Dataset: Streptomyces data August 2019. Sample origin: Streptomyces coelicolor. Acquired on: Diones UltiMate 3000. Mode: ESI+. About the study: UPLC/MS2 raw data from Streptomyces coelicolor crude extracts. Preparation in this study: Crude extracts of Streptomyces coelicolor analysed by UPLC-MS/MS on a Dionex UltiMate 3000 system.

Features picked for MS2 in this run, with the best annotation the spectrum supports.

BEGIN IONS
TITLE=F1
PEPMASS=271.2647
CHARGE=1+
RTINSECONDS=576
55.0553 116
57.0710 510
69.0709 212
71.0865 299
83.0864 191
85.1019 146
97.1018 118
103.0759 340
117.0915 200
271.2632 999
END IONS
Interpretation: Ion C17H35O2+, likely [M+H]+ of C17H34O2; structure open. Likely class: Fatty Acyls.
Structure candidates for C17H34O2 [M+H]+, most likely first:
- Methyl hexadecanoate, CCCCCCCCCCCCCCCC(=O)OC (0.38)
- not listed (0.62)
Fragment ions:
- 55.0553 C4H7+
- 57.0710 C4H9+
- 69.0709 C5H9+
- 71.0865 C5H11+
- 83.0864 C6H11+
- 85.1019 C6H13+
- 97.1018 C7H13+
- 103.0759 C5H11O2+
- 117.0915 C6H13O2+
- 271.2632 precursor

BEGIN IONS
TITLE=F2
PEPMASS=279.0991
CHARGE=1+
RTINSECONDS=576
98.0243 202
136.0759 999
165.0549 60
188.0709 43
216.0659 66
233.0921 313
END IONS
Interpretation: Ion C13H15N2O5+, likely [M+H]+ of C13H14N2O5; structure open. Likely class: Carboxylic acids and derivatives.
Structure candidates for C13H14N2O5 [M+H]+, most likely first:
- NC(=O)C=CC(=O)NC(Cc1ccc(O)cc1)C(=O)O (in silico) (0.10)
- not listed (0.90)
Fragment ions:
- 98.0243 C4H4NO2+
- 136.0759 C8H10NO+
- 165.0549 C9H9O3+
- 188.0709 C11H10NO2+
- 216.0659 C12H10NO3+
- 233.0921 C12H13N2O3+

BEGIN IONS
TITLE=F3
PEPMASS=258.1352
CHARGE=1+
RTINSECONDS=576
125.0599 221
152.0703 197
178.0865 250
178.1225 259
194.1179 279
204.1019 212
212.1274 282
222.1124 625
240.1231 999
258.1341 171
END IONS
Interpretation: Ion C12H20NO5+, likely [M+H]+ of C12H19NO5; structure open.
Fragment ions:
- 125.0599 C7H9O2+
- 152.0703 C8H10NO2+
- 178.0865 C10H12NO2+
- 178.1225 C11H16NO+
- 194.1179 C11H16NO2+
- 204.1019 C12H14NO2+
- 222.1124 C12H16NO3+
- 240.1231 C12H18NO4+
- 258.1341 precursor
